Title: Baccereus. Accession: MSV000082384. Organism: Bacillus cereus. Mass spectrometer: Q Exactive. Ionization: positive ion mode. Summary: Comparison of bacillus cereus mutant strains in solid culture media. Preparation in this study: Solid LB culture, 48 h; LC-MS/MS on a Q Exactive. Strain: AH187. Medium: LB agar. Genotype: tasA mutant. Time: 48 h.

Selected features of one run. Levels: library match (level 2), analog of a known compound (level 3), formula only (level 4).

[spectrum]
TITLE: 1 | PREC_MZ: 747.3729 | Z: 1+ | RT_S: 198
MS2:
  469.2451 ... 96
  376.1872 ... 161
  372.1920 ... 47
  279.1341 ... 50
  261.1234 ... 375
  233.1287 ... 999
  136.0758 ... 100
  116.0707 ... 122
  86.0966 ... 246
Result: Likely formula C39H50N6O9 ([M+H]+, ion C39H51N6O9+). (p = 0.97).
Fragment ions: 86.0966 C5H12N+; 116.0707 C5H10NO2+; 136.0758 C8H10NO+; 233.1287 C13H17N2O2+; 261.1234 C14H17N2O3+; 279.1341 C14H19N2O4+; 372.1920 C20H26N3O4+; 376.1872 C19H26N3O5+
Possible structures for C39H50N6O9 [M+H]+ (probability): CC(C)CC(NC(=O)C(Cc1ccccc1)NC(=O)C1CCC(=O)N1)C(=O)N1CCCC1C(=O)NC(Cc1ccc(O)cc1)C(=O)N1CCCC1C(=O)O (in silico), p=18%; something else, p=82%

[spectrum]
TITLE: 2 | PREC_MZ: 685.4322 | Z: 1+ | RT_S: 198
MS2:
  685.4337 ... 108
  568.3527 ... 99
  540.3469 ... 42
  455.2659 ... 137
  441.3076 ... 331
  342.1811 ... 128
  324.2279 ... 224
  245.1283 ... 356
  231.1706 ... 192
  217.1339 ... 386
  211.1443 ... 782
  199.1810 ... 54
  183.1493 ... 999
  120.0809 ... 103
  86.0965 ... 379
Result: Likely formula C36H56N6O7 ([M+H]+, ion C36H57N6O7+). (p = 0.98).
Fragment ions: 86.0965 C5H12N+; 120.0809 C8H10N+; 183.1493 C10H19N2O+; 199.1810 C11H23N2O+; 211.1443 C11H19N2O2+; 217.1339 C13H17N2O+; 231.1706 C11H23N2O3+; 245.1283 C14H17N2O2+; 324.2279 C17H30N3O3+; 342.1811 C19H24N3O3+; 441.3076 C22H41N4O5+; 455.2659 C25H35N4O4+; 685.4337 C36H57N6O7+ precursor
Possible structures for C36H56N6O7 [M+H]+ (probability): CCC(C)C(NC(=O)C(NC(=O)C1CCCN1C(=O)C(Cc1ccccc1)NC(=O)C1CCCN1)C(C)CC)C(=O)NC(C(=O)O)C(C)C, p=30%; something else, p=70%

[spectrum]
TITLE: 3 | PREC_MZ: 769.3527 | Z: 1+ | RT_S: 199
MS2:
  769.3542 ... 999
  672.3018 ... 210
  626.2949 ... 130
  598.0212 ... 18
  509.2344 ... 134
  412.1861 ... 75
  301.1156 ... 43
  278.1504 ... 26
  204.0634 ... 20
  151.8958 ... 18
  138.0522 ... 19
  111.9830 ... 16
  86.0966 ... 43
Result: Likely formula C39H50N6O9 ([M+Na]+, ion C39H50N6NaO9+). (p = 0.95).
Fragment ions: 86.0966 C5H12N+; 138.0522 C5H9NNaO2+; 204.0634 C9H11NNaO3+; 278.1504 C14H20N3O3+; 626.2949 C33H41N5NaO6+ loss of C6H9NO3; 769.3542 C39H50N6NaO9+ precursor

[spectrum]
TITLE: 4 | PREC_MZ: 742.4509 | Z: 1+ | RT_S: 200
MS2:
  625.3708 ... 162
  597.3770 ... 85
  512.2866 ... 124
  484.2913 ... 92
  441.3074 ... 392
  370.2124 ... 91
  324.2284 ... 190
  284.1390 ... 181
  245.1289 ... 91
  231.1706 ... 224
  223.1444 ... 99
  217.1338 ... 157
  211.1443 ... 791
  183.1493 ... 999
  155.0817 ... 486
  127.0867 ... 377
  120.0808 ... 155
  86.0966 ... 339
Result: Likely formula C38H59N7O8 ([M+H]+, ion C38H60N7O8+). Likely class: Polypeptides. (p = 0.97).
Fragment ions: 86.0966 C5H12N+; 120.0808 C8H10N+; 127.0867 C6H11N2O+; 155.0817 C7H11N2O2+; 183.1493 C10H19N2O+; 211.1443 C11H19N2O2+; 217.1338 C13H17N2O+; 223.1444 C12H19N2O2+; 231.1706 C11H23N2O3+; 245.1289 C14H17N2O2+; 284.1390 C16H18N3O2+; 324.2284 C17H30N3O3+; 370.2124 C21H28N3O3+; 441.3074 C22H41N4O5+; 512.2866 C27H38N5O5+; 625.3708 C33H49N6O6+ loss of C5H11NO2
Possible structures for C38H59N7O8 [M+H]+ (probability): CCC(C)C(NC(=O)C(NC(=O)C1CCCN1C(=O)C(Cc1ccccc1)NC(=O)C1CCCN1C(=O)CN)C(C)CC)C(=O)NC(C(=O)O)C(C)C, p=48%; CCC(C)C(NC(=O)C1CCCN1C(=O)C(Cc1ccccc1)NC(=O)C1CCCN1C(=O)CN)C(=O)NC(CC(C)C)C(=O)NC(C(=O)O)C(C)C, p=12%; something else, p=40%

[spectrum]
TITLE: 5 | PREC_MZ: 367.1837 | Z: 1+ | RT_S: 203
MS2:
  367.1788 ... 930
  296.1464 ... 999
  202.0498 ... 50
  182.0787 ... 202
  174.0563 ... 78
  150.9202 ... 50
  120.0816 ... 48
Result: Not annotated.

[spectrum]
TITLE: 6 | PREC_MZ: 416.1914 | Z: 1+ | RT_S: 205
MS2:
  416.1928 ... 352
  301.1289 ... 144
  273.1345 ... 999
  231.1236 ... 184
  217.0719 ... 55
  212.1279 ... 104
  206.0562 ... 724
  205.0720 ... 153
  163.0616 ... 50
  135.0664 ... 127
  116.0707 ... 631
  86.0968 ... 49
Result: Likely formula C20H25N5O5 ([M+H]+, ion C20H26N5O5+). Likely class: Carboxylic acids and derivatives. (p = 0.97).
Fragment ions: 86.0968 C5H12N+; 116.0707 C5H10NO2+; 135.0664 C6H7N4+; 163.0616 C7H7N4O+; 205.0720 C9H9N4O2+; 206.0562 C9H8N3O3+; 212.1279 C11H18NO3+; 217.0719 C10H9N4O2+ loss of C10H17NO3; 273.1345 C14H17N4O2+ loss of C6H9NO3; 301.1289 C15H17N4O3+ loss of C5H9NO2; 416.1928 C20H26N5O5+ precursor

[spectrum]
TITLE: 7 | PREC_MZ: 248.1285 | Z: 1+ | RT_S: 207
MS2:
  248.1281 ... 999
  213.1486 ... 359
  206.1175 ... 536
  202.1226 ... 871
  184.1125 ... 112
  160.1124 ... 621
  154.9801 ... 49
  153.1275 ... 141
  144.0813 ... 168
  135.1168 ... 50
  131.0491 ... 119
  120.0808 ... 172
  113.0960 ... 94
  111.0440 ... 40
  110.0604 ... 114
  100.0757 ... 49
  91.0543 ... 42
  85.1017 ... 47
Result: Likely formula C14H17NO3 ([M+H]+, ion C14H18NO3+). Likely class: Carboxylic acids and derivatives. (p = 0.96).
Fragment ions: 85.1017 C6H13+ loss of C8H5NO3; 91.0543 C7H7+ loss of C7H11NO3; 100.0757 C5H10NO+ loss of C9H8O2; 110.0604 C6H8NO+ loss of C8H10O2; 111.0440 C6H7O2+ loss of C8H11NO; 113.0960 C7H13O+ loss of C7H5NO2; 120.0808 C8H10N+ loss of C6H8O3; 131.0491 C9H7O+ loss of C5H11NO2; 135.1168 C10H15+ loss of C4H3NO3; 144.0813 C10H10N+ loss of C4H8O3; 160.1124 C11H14N+ loss of C3H4O3; 184.1125 C13H14N+ loss of CH2O2 + H2O; 202.1226 C13H16NO+ loss of CH2O2; 206.1175 C12H16NO2+ loss of C2H2O; 248.1281 C14H18NO3+ precursor
Possible structures for C14H17NO3 [M+H]+ (probability): 2-(4-oxopent-2-en-2-ylamino)-3-phenylpropanoic acid, CC(=O)C=C(C)NC(Cc1ccccc1)C(=O)O, p=44%; something else, p=56%

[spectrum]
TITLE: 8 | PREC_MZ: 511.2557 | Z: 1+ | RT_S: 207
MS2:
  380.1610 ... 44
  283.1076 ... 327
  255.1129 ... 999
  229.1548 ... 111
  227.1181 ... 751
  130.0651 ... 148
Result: Likely formula C27H34N4O6 ([M+H]+, ion C27H35N4O6+). (p = 0.95).
Fragment ions: 130.0651 C9H8N+; 227.1181 C14H15N2O+; 229.1548 C11H21N2O3+; 255.1129 C15H15N2O2+; 283.1076 C16H15N2O3+; 380.1610 C21H22N3O4+ loss of C6H13NO2

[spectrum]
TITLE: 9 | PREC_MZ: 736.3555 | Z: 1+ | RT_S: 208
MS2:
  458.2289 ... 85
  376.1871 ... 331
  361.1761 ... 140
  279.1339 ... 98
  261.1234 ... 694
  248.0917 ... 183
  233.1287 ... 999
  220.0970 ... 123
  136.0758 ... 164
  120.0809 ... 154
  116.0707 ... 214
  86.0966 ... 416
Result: Likely formula C38H49N5O10 ([M+H]+, ion C38H50N5O10+). (p = 1.00).
Fragment ions: 86.0966 C5H12N+; 116.0707 C5H10NO2+; 120.0809 C8H10N+; 136.0758 C8H10NO+; 220.0970 C12H14NO3+; 233.1287 C13H17N2O2+; 248.0917 C13H14NO4+; 261.1234 C14H17N2O3+; 279.1339 C14H19N2O4+; 361.1761 C19H25N2O5+; 376.1871 C19H26N3O5+; 458.2289 C24H32N3O6+

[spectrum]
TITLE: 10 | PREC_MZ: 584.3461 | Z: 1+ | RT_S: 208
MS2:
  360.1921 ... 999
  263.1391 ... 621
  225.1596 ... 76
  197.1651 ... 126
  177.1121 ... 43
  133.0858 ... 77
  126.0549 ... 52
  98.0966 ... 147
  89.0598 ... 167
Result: Likely formula C31H45N5O6 ([M+H]+, ion C31H46N5O6+). (p = 0.93).
Fragment ions: 98.0966 C6H12N+; 126.0549 C6H8NO2+; 197.1651 C11H21N2O+; 225.1596 C12H21N2O2+; 263.1391 C14H19N2O3+; 360.1921 C19H26N3O4+

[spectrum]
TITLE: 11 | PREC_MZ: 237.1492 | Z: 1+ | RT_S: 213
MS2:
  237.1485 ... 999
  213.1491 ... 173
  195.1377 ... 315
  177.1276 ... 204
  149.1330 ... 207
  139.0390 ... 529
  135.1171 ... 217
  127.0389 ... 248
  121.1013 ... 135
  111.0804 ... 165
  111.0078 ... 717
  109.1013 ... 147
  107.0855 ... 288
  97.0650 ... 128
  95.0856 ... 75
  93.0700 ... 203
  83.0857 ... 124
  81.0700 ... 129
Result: The ion is C14H21O3+. (p = 1.00).
Fragment ions: 81.0700 C6H9+ loss of C8H12O3; 83.0857 C6H11+ loss of C8H10O3; 93.0700 C7H9+ loss of C7H12O3; 95.0856 C7H11+ loss of C7H10O3; 97.0650 C6H9O+ loss of C8H12O2; 107.0855 C8H11+ loss of C6H10O3; 109.1013 C8H13+ loss of C6H8O3; 111.0078 C5H3O3+ loss of C9H18; 111.0804 C7H11O+ loss of C7H10O2; 121.1013 C9H13+ loss of C5H8O3; 127.0389 C6H7O3+ loss of C8H14; 135.1171 C10H15+ loss of C4H6O3; 139.0390 C7H7O3+ loss of C7H14; 149.1330 C11H17+ loss of C3H4O3; 177.1276 C12H17O+ loss of C2H4O2; 195.1377 C12H19O2+ loss of C2H2O; 237.1485 C14H21O3+ precursor

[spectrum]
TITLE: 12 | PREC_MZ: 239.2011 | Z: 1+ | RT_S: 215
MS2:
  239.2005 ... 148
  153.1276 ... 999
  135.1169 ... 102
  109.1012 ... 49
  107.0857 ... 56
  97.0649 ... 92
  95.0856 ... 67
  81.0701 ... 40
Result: The ion is C15H27O2+. (p = 0.99).
Fragment ions: 81.0701 C6H9+ loss of C9H18O2; 95.0856 C7H11+ loss of C8H16O2; 97.0649 C6H9O+ loss of C9H18O; 107.0857 C8H11+ loss of C7H16O2; 109.1012 C8H13+ loss of C7H14O2; 135.1169 C10H15+ loss of C5H12O2; 153.1276 C10H17O+ loss of C5H10O; 239.2005 C15H27O2+ precursor

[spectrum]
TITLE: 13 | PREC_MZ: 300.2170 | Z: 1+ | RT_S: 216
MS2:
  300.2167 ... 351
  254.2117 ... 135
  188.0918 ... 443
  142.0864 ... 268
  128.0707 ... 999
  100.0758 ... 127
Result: Likely formula C16H29NO4 ([M+H]+, ion C16H30NO4+). (p = 0.99).
Fragment ions: 100.0758 C5H10NO+; 128.0707 C6H10NO2+ loss of C10H20O2; 142.0864 C7H12NO2+ loss of C9H18O2; 188.0918 C8H14NO4+ loss of C8H16; 254.2117 C15H28NO2+ loss of CH2O2; 300.2167 C16H30NO4+ precursor
Possible structures for C16H29NO4 [M+H]+ (probability): 4-(2-ethylhexoxy)-4-oxo-2-pyrrolidin-1-ylbutanoic acid, CCCCC(CC)COC(=O)CC(C(=O)O)N1CCCC1, p=22%; CCCCC(CC)COC(=O)CCN1CCCC1C(=O)O (in silico), p=8%; something else, p=70%

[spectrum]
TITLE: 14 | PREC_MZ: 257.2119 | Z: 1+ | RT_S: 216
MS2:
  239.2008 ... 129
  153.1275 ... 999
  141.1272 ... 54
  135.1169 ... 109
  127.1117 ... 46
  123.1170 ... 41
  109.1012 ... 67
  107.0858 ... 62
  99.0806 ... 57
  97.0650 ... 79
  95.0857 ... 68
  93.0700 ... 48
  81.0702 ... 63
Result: The ion is C15H29O3+. (p = 0.99).
Fragment ions: 81.0702 C6H9+ loss of C9H20O3; 93.0700 C7H9+ loss of C8H20O3; 95.0857 C7H11+ loss of C8H18O3; 97.0650 C6H9O+ loss of C9H20O2; 99.0806 C6H11O+ loss of C9H18O2; 107.0858 C8H11+ loss of C7H18O3; 109.1012 C8H13+ loss of C7H16O3; 123.1170 C9H15+ loss of C6H14O3; 127.1117 C8H15O+ loss of C7H14O2; 135.1169 C10H15+ loss of C5H14O3; 141.1272 C9H17O+ loss of C6H12O2; 153.1275 C10H17O+ loss of C5H12O2; 239.2008 C15H27O2+ loss of H2O

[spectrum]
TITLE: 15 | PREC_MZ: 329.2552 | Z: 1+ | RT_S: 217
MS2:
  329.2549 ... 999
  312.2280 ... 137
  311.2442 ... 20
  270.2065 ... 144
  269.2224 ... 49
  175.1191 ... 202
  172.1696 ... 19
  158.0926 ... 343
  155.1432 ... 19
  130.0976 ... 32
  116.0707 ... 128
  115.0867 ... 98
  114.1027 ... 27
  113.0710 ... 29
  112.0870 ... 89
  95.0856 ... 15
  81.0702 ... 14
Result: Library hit: C10:0 N-Acyl Arginine; C16H32N4O3; [M+H]+; CCCCCCCCCC(=O)NC(CCCN=C(N)N)C(=O)O.
Fragment ions: 81.0702 C6H9+; 95.0856 C7H11+; 112.0870 C5H10N3+; 113.0710 C5H9N2O+; 114.1027 C5H12N3+; 115.0867 C5H11N2O+; 116.0707 C5H10NO2+; 130.0976 C5H12N3O+ loss of C11H21NO2; 155.1432 C10H19O+ (piece *C(=O)CCCCCCCCC); 158.0926 C6H12N3O2+ (piece *C(CCCN=C(N)N)C(=O)O); 172.1696 C10H22NO+ (piece *NC(=O)CCCCCCCCC); 175.1191 C6H15N4O2+ (piece *NC(CCCN=C(N)N)C(=O)O); 269.2224 C15H29N2O2+ loss of CH4N2O; 270.2065 C15H28NO3+ (piece *CCCC(NC(=O)CCCCCCCCC)C(=O)O); 311.2442 C16H31N4O2+ loss of H2O; 312.2280 C16H30N3O3+ loss of NH3; 329.2549 C16H33N4O3+ precursor

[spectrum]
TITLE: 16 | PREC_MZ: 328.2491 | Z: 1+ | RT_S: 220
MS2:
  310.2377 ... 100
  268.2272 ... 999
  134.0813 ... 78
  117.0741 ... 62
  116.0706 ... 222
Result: Ion formula probably C18H34NO4+. (p = 0.58).
Fragment ions: 116.0706 C5H10NO2+; 134.0813 C5H12NO3+ loss of C13H22O; 268.2272 C16H30NO2+ loss of C2H4O2; 310.2377 C18H32NO3+ loss of H2O

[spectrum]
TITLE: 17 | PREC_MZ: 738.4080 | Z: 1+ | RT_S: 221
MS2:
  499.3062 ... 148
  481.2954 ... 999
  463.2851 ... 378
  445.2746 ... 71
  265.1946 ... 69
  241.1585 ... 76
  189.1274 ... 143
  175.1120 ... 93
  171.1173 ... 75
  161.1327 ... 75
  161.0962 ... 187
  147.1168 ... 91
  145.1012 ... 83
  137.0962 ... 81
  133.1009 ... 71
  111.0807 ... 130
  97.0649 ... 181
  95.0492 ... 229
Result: Neutral formula C38H56O13 ([M+NH4]+); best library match Cucurbitacin B 2-O-beta-D-glucoside, SMILES CC(=O)OC(C)(C)C=CC(=O)C(C)(O)C1C(O)CC2(C)C3CC=C4C(CC(OC5OC(CO)C(O)C(O)C5O)C(=O)C4(C)C)C3(C)C(=O)CC12C. Isomers are not excluded.
Fragment ions: 95.0492 C6H7O+; 97.0649 C6H9O+; 111.0807 C7H11O+; 133.1009 C10H13+; 137.0962 C9H13O+; 145.1012 C11H13+; 147.1168 C11H15+; 161.0962 C11H13O+; 161.1327 C12H17+; 171.1173 C13H15+; 175.1120 C12H15O+; 189.1274 C13H17O+; 241.1585 C17H21O+; 265.1946 C20H25+; 481.2954 C30H41O5+

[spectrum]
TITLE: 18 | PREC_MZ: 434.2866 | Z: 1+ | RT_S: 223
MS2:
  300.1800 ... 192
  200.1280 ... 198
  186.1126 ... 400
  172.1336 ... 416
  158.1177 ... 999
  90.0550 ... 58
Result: Likely formula C20H36N2O7 ([M+NH4]+, ion C20H40N3O7+). (p = 0.97).
Fragment ions: 90.0550 C3H8NO2+; 158.1177 C8H16NO2+; 172.1336 C9H18NO2+; 186.1126 C9H16NO3+; 200.1280 C10H18NO3+; 300.1800 C15H26NO5+ loss of C5H14N2O2
Possible structures for C20H36N2O7 [M+NH4]+ (probability): CC(C)C(O)C(=O)NC(C(=O)OC(C(=O)NC(C(=O)O)C(C)C)C(C)C)C(C)C (in silico), p=10%; something else, p=90%

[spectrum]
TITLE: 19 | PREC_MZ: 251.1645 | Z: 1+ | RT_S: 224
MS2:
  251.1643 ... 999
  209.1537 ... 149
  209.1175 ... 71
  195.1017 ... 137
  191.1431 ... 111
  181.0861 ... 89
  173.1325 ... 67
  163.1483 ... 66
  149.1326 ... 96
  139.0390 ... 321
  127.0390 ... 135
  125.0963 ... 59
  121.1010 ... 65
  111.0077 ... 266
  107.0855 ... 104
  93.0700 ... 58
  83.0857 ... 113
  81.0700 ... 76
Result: The ion is C15H23O3+. (p = 1.00).
Fragment ions: 81.0700 C6H9+ loss of C9H14O3; 83.0857 C6H11+ loss of C9H12O3; 93.0700 C7H9+ loss of C8H14O3; 107.0855 C8H11+ loss of C7H12O3; 111.0077 C5H3O3+ loss of C10H20; 121.1010 C9H13+ loss of C6H10O3; 125.0963 C8H13O+ loss of C7H10O2; 127.0390 C6H7O3+ loss of C9H16; 139.0390 C7H7O3+ loss of C8H16; 149.1326 C11H17+ loss of C4H6O3; 163.1483 C12H19+ loss of C3H4O3; 173.1325 C13H17+ loss of C2H6O3; 181.0861 C10H13O3+ loss of C5H10; 191.1431 C13H19O+ loss of C2H4O2; 195.1017 C11H15O3+ loss of C4H8; 209.1175 C12H17O3+ loss of C3H6; 209.1537 C13H21O2+ loss of C2H2O; 251.1643 C15H23O3+ precursor

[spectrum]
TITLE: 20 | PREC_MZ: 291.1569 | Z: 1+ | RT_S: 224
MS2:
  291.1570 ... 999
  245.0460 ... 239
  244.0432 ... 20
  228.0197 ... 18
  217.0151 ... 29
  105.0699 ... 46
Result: Not annotated.

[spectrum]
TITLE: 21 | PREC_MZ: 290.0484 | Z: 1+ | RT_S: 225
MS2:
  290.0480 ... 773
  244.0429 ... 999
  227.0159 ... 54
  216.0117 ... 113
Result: Likely formula C14H11NO4S ([M+H]+, ion C14H12NO4S+). (p = 0.87).
Fragment ions: 216.0117 C11H6NO2S+ loss of C3H6O2; 227.0159 C13H7O2S+ loss of CH5NO2; 244.0429 C13H10NO2S+ loss of CH2O2; 290.0480 C14H12NO4S+ precursor

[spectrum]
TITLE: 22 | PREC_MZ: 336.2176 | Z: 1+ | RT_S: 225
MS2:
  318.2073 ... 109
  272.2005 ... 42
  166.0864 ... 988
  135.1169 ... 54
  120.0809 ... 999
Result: Likely formula C19H29NO4 ([M+H]+, ion C19H30NO4+). (p = 0.99).
Fragment ions: 120.0809 C8H10N+; 135.1169 C10H15+; 166.0864 C9H12NO2+ loss of C10H18O2; 272.2005 C18H26NO+ loss of CH2O2 + H2O; 318.2073 C19H28NO3+ loss of H2O
Possible structures for C19H29NO4 [M+H]+ (probability): CC(O)CCCCCCCC(=O)NC(Cc1ccccc1)C(=O)O (in silico), p=9%; 3-hydroxydecanoyl phenylalanine, CCCCCCCC(O)CC(=O)NC(Cc1ccccc1)C(=O)O (in silico), p=4%; something else, p=87%

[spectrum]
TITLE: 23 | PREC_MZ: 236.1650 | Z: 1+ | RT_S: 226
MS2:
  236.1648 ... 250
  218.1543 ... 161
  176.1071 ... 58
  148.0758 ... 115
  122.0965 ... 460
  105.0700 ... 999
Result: Likely formula C14H21NO2 ([M+H]+, ion C14H22NO2+). (p = 0.99).
Fragment ions: 105.0700 C8H9+ loss of C6H13NO2; 122.0965 C8H12N+ loss of C6H10O2; 148.0758 C9H10NO+ loss of C5H12O; 176.1071 C11H14NO+ loss of C3H8O; 218.1543 C14H20NO+ loss of H2O; 236.1648 C14H22NO2+ precursor
Possible structures for C14H21NO2 [M+H]+ (probability): CCCC(O)CC(=O)NCCc1ccccc1 (in silico), p=14%; CC(C)C(O)CC(=O)NCCc1ccccc1 (in silico), p=4%; CC(C)CC(O)C(=O)NCCc1ccccc1 (in silico), p=3%; something else, p=79%

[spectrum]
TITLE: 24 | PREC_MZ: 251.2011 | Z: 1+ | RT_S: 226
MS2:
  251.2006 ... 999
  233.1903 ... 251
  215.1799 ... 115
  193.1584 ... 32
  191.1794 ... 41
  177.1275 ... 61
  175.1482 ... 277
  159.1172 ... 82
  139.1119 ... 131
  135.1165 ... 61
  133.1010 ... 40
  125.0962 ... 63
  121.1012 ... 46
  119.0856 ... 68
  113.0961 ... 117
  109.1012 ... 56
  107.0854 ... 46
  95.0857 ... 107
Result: Likely formula C16H26O2 ([M+H]+, ion C16H27O2+). (p = 0.76).
Fragment ions: 95.0857 C7H11+ loss of C9H16O2; 107.0854 C8H11+ loss of C8H16O2; 109.1012 C8H13+ loss of C8H14O2; 113.0961 C7H13O+ loss of C9H14O; 119.0856 C9H11+ loss of C7H16O2; 121.1012 C9H13+ loss of C7H14O2; 125.0962 C8H13O+ loss of C8H14O; 133.1010 C10H13+ loss of C6H14O2; 135.1165 C10H15+ loss of C6H12O2; 139.1119 C9H15O+ loss of C7H12O; 175.1482 C13H19+ loss of C3H8O2; 177.1275 C12H17O+ loss of C4H10O; 191.1794 C14H23+ loss of C2H4O2; 193.1584 C13H21O+ loss of C3H6O; 215.1799 C16H23+ loss of 2 H2O; 233.1903 C16H25O+ loss of H2O; 251.2006 C16H27O2+ precursor

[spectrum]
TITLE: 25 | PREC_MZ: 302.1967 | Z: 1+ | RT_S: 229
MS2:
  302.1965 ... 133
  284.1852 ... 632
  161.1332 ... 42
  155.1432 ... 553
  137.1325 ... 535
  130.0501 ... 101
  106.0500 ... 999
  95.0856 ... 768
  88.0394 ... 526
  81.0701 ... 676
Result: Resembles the [M+H]+ spectrum of Ser-C10:0 (CCCCCCCCCC(=O)NC(CO)C(=O)O, m/z 260.1856); the precursor differs by +C2H2O. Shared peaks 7, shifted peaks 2. Ion C15H28NO5+, neutral C15H27NO5. Treat the relationship as a lead only.
Fragment ions: 81.0701 C6H9+; 88.0394 C3H6NO2+; 95.0856 C7H11+; 106.0500 C3H8NO3+ loss of C12H20O2; 130.0501 C5H8NO3+ loss of C10H20O2; 137.1325 C10H17+ loss of C5H11NO5; 155.1432 C10H19O+ loss of C5H9NO4; 284.1852 C15H26NO4+ loss of H2O; 302.1965 C15H28NO5+ precursor

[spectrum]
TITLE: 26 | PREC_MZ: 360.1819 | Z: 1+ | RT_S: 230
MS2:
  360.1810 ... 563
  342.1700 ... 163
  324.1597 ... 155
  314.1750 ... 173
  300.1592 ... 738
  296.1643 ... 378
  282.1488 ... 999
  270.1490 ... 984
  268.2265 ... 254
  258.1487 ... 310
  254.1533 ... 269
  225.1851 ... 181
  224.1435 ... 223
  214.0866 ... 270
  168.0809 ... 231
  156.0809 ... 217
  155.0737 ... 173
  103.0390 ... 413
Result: Likely formula C20H25NO5 ([M+H]+, ion C20H26NO5+). (p = 0.97).
Fragment ions: 103.0390 C4H7O3+; 155.0737 C11H9N+•; 156.0809 C11H10N+; 168.0809 C12H10N+ loss of C8H16O5; 214.0866 C13H12NO2+ loss of C7H14O3; 224.1435 C16H18N+ loss of C4H8O5; 254.1533 C17H20NO+ loss of C3H6O4; 258.1487 C16H20NO2+ loss of C4H6O3; 270.1490 C17H20NO2+ loss of C3H6O3; 282.1488 C18H20NO2+ loss of C2H6O3; 296.1643 C19H22NO2+ loss of CH2O2 + H2O; 300.1592 C18H22NO3+ loss of C2H4O2; 314.1750 C19H24NO3+ loss of CH2O2; 324.1597 C20H22NO3+ loss of 2 H2O; 342.1700 C20H24NO4+ loss of H2O; 360.1810 C20H26NO5+ precursor

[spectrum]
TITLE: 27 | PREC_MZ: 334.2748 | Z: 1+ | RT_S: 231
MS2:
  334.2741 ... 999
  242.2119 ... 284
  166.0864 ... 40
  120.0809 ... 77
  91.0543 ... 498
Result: Likely formula C21H36NO2 ([M]+, ion C21H36NO2+). (p = 0.93).
Fragment ions: 91.0543 C7H7+; 120.0809 C8H10N+; 166.0864 C9H12NO2+ loss of C12H24; 242.2119 C14H28NO2+ loss of C7H8; 334.2741 C21H36NO2+ precursor
Possible structures for C21H36NO2 [M]+ (probability): C[N+](C)(CCCCCCCCCCCC(=O)O)Cc1ccccc1 (in silico), p=23%; something else, p=77%

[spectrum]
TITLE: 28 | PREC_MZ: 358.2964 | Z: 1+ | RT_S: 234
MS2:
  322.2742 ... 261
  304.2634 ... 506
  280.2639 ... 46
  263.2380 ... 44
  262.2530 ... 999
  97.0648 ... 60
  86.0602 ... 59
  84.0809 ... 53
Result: The ion is C20H40NO4+. (p = 0.99).
Fragment ions: 84.0809 C5H10N+; 86.0602 C4H8NO+; 97.0648 C6H9O+; 262.2530 C18H32N+ loss of C2H8O4; 263.2380 C18H31O+ loss of C2H9NO3; 280.2639 C18H34NO+ loss of C2H6O3; 304.2634 C20H34NO+ loss of 3 H2O; 322.2742 C20H36NO2+ loss of 2 H2O

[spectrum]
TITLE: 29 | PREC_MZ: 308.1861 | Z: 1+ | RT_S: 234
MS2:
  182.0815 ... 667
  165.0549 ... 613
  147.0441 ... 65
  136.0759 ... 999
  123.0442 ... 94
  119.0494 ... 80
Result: C17H25NO4, seen as [M+H]+. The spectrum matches Tyr-C8:0, CCCCCCCC(=O)NC(Cc1ccc(O)cc1)C(=O)O (MSI level 2).
Fragment ions: 119.0494 C8H7O+ loss of C9H19NO3; 123.0442 C7H7O2+ loss of C10H19NO2; 136.0759 C8H10NO+ tyrosine immonium; 147.0441 C9H7O2+ loss of C8H19NO2; 165.0549 C9H9O3+ (piece *C(Cc1ccc(O)cc1)C(=O)O); 182.0815 C9H12NO3+ (piece *NC(Cc1ccc(O)cc1)C(=O)O)
